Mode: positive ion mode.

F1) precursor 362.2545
291.1960 = 100 [C18H27O3+]
81.0702 = 49 [C6H9+]
273.1853 = 45 [C18H25O2+]
309.2066 = 42 [C18H29O4+]
97.0650 = 37 [C6H9O+]
137.0966 = 34 [C9H13O+]
107.0858 = 31 [C8H11+]
121.1016 = 30 [C9H13+]
95.0857 = 28 [C7H11+]
109.1015 = 27 [C8H13+]
93.0701 = 25 [C7H9+]
234.1107 = 25
166.0868 = 23 [C9H12NO2+]
67.0547 = 23 [C5H7+]
204.0635 = 22
119.0860 = 22 [C9H11+]
125.0966 = 21 [C8H13O+]
109.0651 = 21 [C7H9O+]
69.0703 = 21 [C5H9+]
155.1071 = 21 [C9H15O2+]
292.1992 = 21
123.0809 = 20 [C8H11O+]
79.0545 = 20 [C6H7+]
133.1016 = 19 [C10H13+]
147.1172 = 19 [C11H15+]
99.0807 = 18 [C6H11O+]
131.0860 = 18 [C10H11+]
195.1386 = 18 [C12H19O2+]
145.1016 = 17 [C11H13+]
173.1178 = 17 [C9H17O3+]
105.0702 = 17 [C8H9+]
251.1644 = 17 [C15H23O3+]
163.1121 = 17 [C11H15O+]
135.1173 = 16 [C10H15+]
97.1015 = 15 [C7H13+]
95.0494 = 14 [C6H7O+]
Interpretation: Composition C18H36NO6+; not identified further.

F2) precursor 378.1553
254.1027 = 100 [C12H16NO5+]
236.0379 = 92
70.0656 = 31
315.1230 = 28 [C18H19O5+]
325.1075 = 22 [C19H17O5+]
297.1125 = 21 [C18H17O4+]
255.1019 = 20 [C16H15O3+]
333.0907 = 20
236.0922 = 19 [C12H14NO4+]
332.1136 = 16 [C17H18NO6+]
107.0495 = 12 [C7H7O+]
350.1242 = 10 [C17H20NO7+]
307.0970 = 8 [C19H15O4+]
283.0961 = 8
237.0414 = 8
123.0443 = 7 [C7H7O2+]
316.1266 = 7
147.0446 = 6 [C9H7O2+]
326.1109 = 6
343.1190 = 5 [C19H19O6+]
223.0757 = 5
301.1187 = 5
179.0708 = 5 [C10H11O3+]
219.0655 = 5 [C12H11O4+]
333.1169 = 5
190.0327 = 5
298.1163 = 4
254.1388 = 4 [C13H20NO4+]
120.0811 = 4
231.0658 = 4
256.1055 = 4
116.0709 = 4
238.0538 = 3
81.0702 = 3
95.0858 = 3
86.0965 = 3
Interpretation: Composition C19H24NO7+; not identified further.

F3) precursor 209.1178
111.0444 = 100 [C6H7O2+]
163.1120 = 57 [C11H15O+]
83.0494 = 52 [C5H7O+]
111.0808 = 40 [C7H11O+]
67.0547 = 39 [C5H7+]
191.1072 = 34 [C12H15O2+]
153.1278 = 34 [C10H17O+]
93.0701 = 32 [C7H9+]
121.1016 = 30 [C9H13+]
135.1173 = 30 [C10H15+]
145.1017 = 29 [C11H13+]
95.0493 = 27 [C6H7O+]
181.1228 = 25 [C11H17O2+]
124.0761 = 25
81.0702 = 25 [C6H9+]
107.0858 = 24 [C8H11+]
209.1177 = 24 [precursor]
165.0550 = 20 [C9H9O3+]
79.0545 = 16 [C6H7+]
97.0650 = 15 [C6H9O+]
149.0965 = 15 [C10H13O+]
55.0184 = 15 [C3H3O+]
192.1025 = 15
119.0859 = 14 [C9H11+]
95.0857 = 14 [C7H11+]
149.0602 = 13 [C9H9O2+]
131.0860 = 13 [C10H11+]
173.0966 = 11 [C12H13O+]
109.1015 = 10 [C8H13+]
91.0544 = 9 [C7H7+]
105.0702 = 9 [C8H9+]
147.1173 = 8 [C11H15+]
121.0651 = 7 [C8H9O+]
164.1075 = 7
86.0967 = 7
99.0443 = 7 [C5H7O2+]
Interpretation: Composition C12H17O3+; not identified further. May be an in-source fragment.

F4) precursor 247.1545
165.1278 = 100 [C11H17O+]
147.1173 = 84 [C11H15+]
124.0874 = 80
123.1172 = 28 [C9H15+]
105.0702 = 27 [C8H9+]
183.1386 = 25 [C11H19O2+]
229.1438 = 25 [C12H21O4+]
107.0858 = 23 [C8H11+]
81.0702 = 20 [C6H9+]
166.1311 = 13
121.1016 = 13 [C9H13+]
95.0857 = 12 [C7H11+]
137.1330 = 11 [C10H17+]
148.1206 = 11
193.1231 = 11 [C12H17O2+]
211.1335 = 9 [C12H19O3+]
127.0758 = 8 [C7H11O2+]
175.1122 = 8 [C12H15O+]
69.0703 = 8 [C5H9+]
119.0859 = 7 [C9H11+]
93.0701 = 7 [C7H9+]
125.0908 = 5
109.1015 = 5 [C8H13+]
81.0338 = 4 [C5H5O+]
109.0652 = 4
69.0339 = 4
91.0544 = 3
184.1420 = 3
83.0494 = 3
67.0547 = 3
230.1475 = 3
133.1017 = 3
115.0393 = 3
97.0650 = 3
83.0858 = 3
123.0809 = 3
Interpretation: C12H23O5+; most likely C12H22O5 as [M+H]+. No structure assigned.
Chance of each structure for C12H22O5 [M+H]+: 3-hydroxydodecanedioic acid, O=C(O)CCCCCCCCC(O)CC(=O)O: 30%; 6-hydroxydodecanedioic acid, O=C(O)CCCCCC(O)CCCCC(=O)O: 8%; 5-hydroxydodecanedioic acid, O=C(O)CCCCCCC(O)CCCC(=O)O: 5%; other: 57%

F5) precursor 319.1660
166.0866 = 100 [C9H12NO2+]
148.0761 = 93 [C9H10NO+]
194.0819 = 51 [C10H12NO3+]
273.1601 = 29 [C16H21N2O2+]
301.1551 = 14 [C17H21N2O3+]
167.0899 = 11
149.0793 = 9
195.0852 = 6
274.1636 = 6
124.0761 = 5 [C7H10NO+]
231.1495 = 4 [C14H19N2O+]
176.0710 = 4 [C10H10NO2+]
319.1660 = 4 [precursor]
259.1445 = 3
302.1586 = 3
291.1707 = 2
126.0918 = 2
132.0812 = 2
136.0762 = 2
Interpretation: Composition C17H23N2O4+; not identified further.

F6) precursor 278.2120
278.2119 = 100 [precursor]
178.1595 = 41 [C12H20N+]
101.0600 = 11 [C5H9O2+]
55.0548 = 7 [C4H7+]
179.1628 = 5
83.0494 = 2 [C5H7O+]
149.0237 = 2
81.0702 = 1
86.0967 = 1
59.0497 = 1
Interpretation: Composition C17H28NO2+; not identified further.

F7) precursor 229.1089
229.1088 = 100 [precursor]
186.1032 = 45 [C11H12N3+]
187.1067 = 6
201.1142 = 5 [C11H13N4+]
159.0920 = 2
Interpretation: Best ion formula, uncertain: C12H13N4O+.

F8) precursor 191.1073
191.1073 = 100 [precursor]
163.1120 = 96 [C11H15O+]
128.0197 = 59
145.1017 = 49 [C11H13+]
173.0966 = 45 [C12H13O+]
105.9633 = 32
131.0861 = 32 [C10H11+]
135.1173 = 23 [C10H15+]
146.0605 = 21
121.1016 = 19 [C9H13+]
107.0859 = 19 [C8H11+]
110.0090 = 18
93.0701 = 17 [C7H9+]
119.0860 = 17 [C9H11+]
133.0653 = 14 [C9H9O+]
147.1174 = 14 [C11H15+]
91.0545 = 14 [C7H7+]
149.0966 = 12 [C10H13O+]
105.0702 = 12 [C8H9+]
79.0546 = 11 [C6H7+]
107.9602 = 9
133.1017 = 9 [C10H13+]
117.0703 = 7 [C9H9+]
164.1155 = 7
149.9532 = 6
67.0547 = 6 [C5H7+]
107.0494 = 6 [C7H7O+]
81.0702 = 6 [C6H9+]
155.0860 = 6 [C12H11+]
129.0704 = 4 [C10H9+]
97.0651 = 3
151.9504 = 2
95.0493 = 2
119.0496 = 2
100.0759 = 2
Interpretation: Composition C12H15O2+; not identified further.

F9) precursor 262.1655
227.1281 = 100 [C12H19O4+]
191.1072 = 79 [C12H15O2+]
181.1227 = 51 [C11H17O2+]
209.1178 = 47 [C12H17O3+]
163.1120 = 40 [C11H15O+]
111.0443 = 33 [C6H7O2+]
228.1315 = 15
153.1277 = 13 [C10H17O+]
109.1015 = 13 [C8H13+]
192.1105 = 12
173.0966 = 9 [C12H13O+]
67.0547 = 8 [C5H7+]
135.1173 = 8 [C10H15+]
145.1016 = 7 [C11H13+]
210.1211 = 7
147.1173 = 7 [C11H15+]
182.1262 = 7
111.0807 = 6 [C7H11O+]
164.1154 = 5
121.1015 = 5 [C9H13+]
138.0919 = 4
83.0494 = 4
149.0965 = 4
131.0860 = 3
81.0701 = 3
93.0701 = 2
119.0859 = 2
107.0858 = 2
97.0650 = 2
112.0477 = 2
Interpretation: C12H24NO5+; most likely C12H20O5 as [M+NH4]+. No structure assigned.
Chance of each structure for C12H20O5 [M+NH4]+: 4-Oxododecanedioic acid, O=C(O)CCCCCCCC(=O)CCC(=O)O: 30%; 6-Oxododecanedioic acid, O=C(O)CCCCCC(=O)CCCCC(=O)O: 4%; other: 66%

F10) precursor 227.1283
111.0444 = 100 [C6H7O2+]
163.1120 = 80 [C11H15O+]
181.1228 = 70 [C11H17O2+]
191.1072 = 50 [C12H15O2+]
153.1277 = 44 [C10H17O+]
67.0547 = 33 [C5H7+]
135.1173 = 30 [C10H15+]
111.0807 = 29 [C7H11O+]
145.1016 = 28 [C11H13+]
83.0494 = 28 [C5H7O+]
90.9768 = 25
121.1016 = 24 [C9H13+]
173.0966 = 20 [C12H13O+]
109.1015 = 19 [C8H13+]
147.1173 = 18 [C11H15+]
93.0701 = 17 [C7H9+]
81.0702 = 17 [C6H9+]
107.0858 = 17 [C8H11+]
209.1178 = 16 [C12H17O3+]
186.1031 = 14
131.0860 = 14 [C10H11+]
227.1282 = 13 [precursor]
97.0650 = 13 [C6H9O+]
149.0964 = 11 [C10H13O+]
119.0859 = 11 [C9H11+]
79.0545 = 10 [C6H7+]
95.0493 = 10 [C6H7O+]
164.1154 = 10
182.1263 = 9
69.0703 = 8 [C5H9+]
95.0857 = 8 [C7H11+]
55.0184 = 7 [C3H3O+]
85.0650 = 7 [C5H9O+]
105.0702 = 7 [C8H9+]
165.1278 = 7 [C11H17O+]
192.1106 = 7
Interpretation: Composition C12H19O4+; not identified further. May be an in-source fragment. May be an in-source fragment of F9.

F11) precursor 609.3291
466.2343 = 100 [C26H32N3O5+]
359.1607 = 65 [C19H23N2O5+]
344.1733 = 63 [C19H24N2O4+•]
467.2395 = 49
343.1658 = 48 [C19H23N2O4+]
468.2491 = 39 [C26H34N3O5+]
299.1395 = 33 [C17H19N2O3+]
180.1024 = 32 [C10H14NO2+]
360.1654 = 25
301.1553 = 25 [C17H21N2O3+]
331.1657 = 18 [C18H23N2O4+]
166.0867 = 13 [C9H12NO2+]
86.0967 = 12 [C5H12N+]
591.3187 = 11 [C33H43N4O6+]
394.2131 = 11 [C23H28N3O3+]
345.1794 = 10
70.0656 = 9 [C4H8N+]
303.1708 = 8 [C17H23N2O3+]
126.0920 = 8 [C7H12NO+]
271.1445 = 7 [C16H19N2O2+]
485.2521 = 6
438.2028 = 6 [C24H28N3O5+]
120.0813 = 6 [C8H10N+]
285.1603 = 6 [C17H21N2O2+]
287.1394 = 5 [C16H19N2O3+]
300.1430 = 5
152.0712 = 5 [C8H10NO2+]
83.0859 = 5 [C6H11+]
469.2534 = 4
329.1502 = 4 [C18H21N2O4+]
484.2448 = 4 [C26H34N3O6+]
592.3217 = 4
593.3344 = 4
306.0760 = 4
55.0549 = 4
335.1996 = 4
Interpretation: C33H45N4O7+; most likely C33H44N4O7 as [M+H]+. No structure assigned.

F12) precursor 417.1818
107.0494 = 100 [C7H7O+]
294.1129 = 83 [C18H16NO3+]
188.0712 = 75 [C11H10NO2+]
130.0656 = 49 [C9H8N+]
295.1164 = 18
311.1395 = 12 [C18H19N2O3+]
400.1550 = 10 [C25H22NO4+]
189.0746 = 10
234.0917 = 9 [C16H12NO+]
108.0527 = 8
146.0605 = 7 [C9H8NO+]
131.0689 = 5
205.0977 = 5 [C11H13N2O2+]
401.1583 = 3
236.1074 = 3
248.1073 = 3
200.0713 = 3
312.1430 = 3
180.1024 = 2
Interpretation: C25H25N2O4+; most likely C25H24N2O4 as [M+H]+. No structure assigned.

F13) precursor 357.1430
325.1165 = 100 [C16H18N2NaO4+]
281.1266 = 39 [C15H18N2NaO2+]
357.1431 = 36 [precursor]
326.1199 = 20
86.0966 = 10 [C5H12N+]
282.1301 = 7
185.1655 = 5
126.0917 = 5 [C7H12NO+]
72.0811 = 4
89.0599 = 3
146.1180 = 3
339.1682 = 3
342.1708 = 3
Interpretation: C17H22N2NaO5+; most likely C17H22N2O5 as [M+Na]+. No structure assigned. Another ion of the same compound would help confirm this.

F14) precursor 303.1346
180.1024 = 100 [C10H14NO2+]
257.1289 = 74 [C15H17N2O2+]
285.1238 = 57 [C16H17N2O3+]
243.1132 = 15 [C14H15N2O2+]
303.1344 = 14 [precursor]
258.1324 = 14
229.1340 = 12 [C14H17N2O+]
286.1273 = 12
124.0761 = 11 [C7H10NO+]
138.0919 = 7 [C8H12NO+]
207.1021 = 6 [C12H15O3+]
166.0867 = 6 [C9H12NO2+]
249.1125 = 4 [C14H17O4+]
181.1058 = 4
267.1234 = 4
126.0918 = 4
245.1653 = 4
212.1076 = 3
214.1232 = 3
244.1168 = 3
229.0977 = 2
228.0898 = 2
259.1453 = 2
215.0819 = 2
208.1055 = 2
95.0857 = 2
Interpretation: Composition C16H19N2O4+; not identified further.

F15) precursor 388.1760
133.0653 = 100 [C9H9O+]
208.0974 = 89 [C11H14NO3+]
205.0501 = 37 [C11H9O4+]
250.1078 = 33 [C13H16NO4+]
177.0551 = 32 [C10H9O3+]
370.1654 = 26 [C21H24NO5+]
238.1077 = 24 [C12H16NO4+]
104.0708 = 14 [C4H10NO2+]
297.1127 = 13 [C18H17O4+]
388.1756 = 13 [precursor]
209.1008 = 10
325.1076 = 10 [C19H17O5+]
193.0502 = 10 [C10H9O4+]
134.0686 = 9
168.1023 = 8 [C9H14NO2+]
121.0652 = 7 [C8H9O+]
314.1392 = 7 [C18H20NO4+]
371.1688 = 6
251.1112 = 5
164.0709 = 5 [C9H10NO2+]
137.0603 = 5 [C8H9O2+]
165.0550 = 5 [C9H9O3+]
206.0535 = 4
86.0967 = 4 [C5H12N+]
264.0984 = 4
126.0918 = 4 [C7H12NO+]
264.1233 = 4 [C14H18NO4+]
95.0493 = 4
95.0857 = 4
120.0812 = 3
244.0951 = 3
262.1078 = 3
194.0818 = 3
84.0810 = 3
81.0702 = 3
86.0603 = 3
Interpretation: Best ion formula, uncertain: C21H26NO6+.

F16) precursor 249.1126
207.1022 = 100 [C12H15O3+]
153.0550 = 56 [C8H9O3+]
189.0916 = 31 [C12H13O2+]
55.0548 = 26 [C4H7+]
165.0550 = 25 [C9H9O3+]
208.1056 = 15
81.0702 = 7 [C6H9+]
161.0964 = 5 [C11H13O+]
249.1122 = 5 [precursor]
154.0583 = 4
203.1074 = 4 [C13H15O2+]
121.1016 = 3
124.0874 = 3
125.0907 = 3
133.1017 = 3
190.0950 = 3
119.0859 = 3
126.1282 = 3
86.0966 = 3
107.0858 = 2
95.0857 = 2
105.0702 = 2
135.0445 = 2
Interpretation: Composition C14H17O4+; not identified further.

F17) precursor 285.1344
207.1021 = 100 [C12H15O3+]
249.1125 = 46 [C14H17O4+]
165.0550 = 45 [C9H9O3+]
167.0706 = 33 [C9H11O3+]
211.0607 = 23 [C10H11O5+]
267.1233 = 20 [C14H19O5+]
203.1074 = 18 [C13H15O2+]
221.1176 = 16 [C13H17O3+]
153.0550 = 16 [C8H9O3+]
149.0965 = 15 [C10H13O+]
208.1055 = 14
189.0916 = 13 [C12H13O2+]
223.1332 = 13 [C13H19O3+]
193.0503 = 11
231.1020 = 10 [C14H15O3+]
205.1229 = 10 [C13H17O2+]
250.1160 = 9
121.0652 = 7 [C8H9O+]
125.0602 = 7 [C7H9O2+]
107.0858 = 7 [C8H11+]
101.0236 = 7 [C4H5O3+]
81.0702 = 6 [C6H9+]
163.1120 = 5 [C11H15O+]
145.1016 = 5 [C11H13+]
166.0583 = 4
55.0184 = 4
123.1172 = 4
55.0548 = 4
225.1125 = 3
121.1016 = 3
268.1265 = 3
168.0740 = 3
95.0857 = 3
161.0964 = 3
204.1107 = 2
123.0808 = 2
Interpretation: C14H21O6+; most likely C14H20O6 as [M+H]+. No structure assigned.
Chance of each structure for C14H20O6 [M+H]+: Cc1c(CCCC(C)O)oc(CCC(=O)O)c1C(=O)O: 21%; other: 79%

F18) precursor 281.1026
179.0708 = 100 [C10H11O3+]
221.0813 = 95 [C12H13O4+]
239.0918 = 53 [C12H15O5+]
222.0847 = 14
135.0809 = 13 [C9H11O+]
180.0741 = 12
240.0952 = 8
161.0600 = 8 [C10H9O2+]
281.1028 = 7 [precursor]
203.0711 = 7 [C12H11O3+]
268.0280 = 7
263.0918 = 5 [C14H15O5+]
193.0867 = 5 [C11H13O3+]
175.0758 = 5 [C11H11O2+]
195.1024 = 5 [C11H15O3+]
153.0550 = 5 [C8H9O3+]
235.0968 = 4
165.0550 = 3
245.1177 = 2
133.0653 = 2
93.0701 = 2
263.1282 = 2
Interpretation: C14H17O6+; most likely C14H16O6 as [M+H]+. No structure assigned.
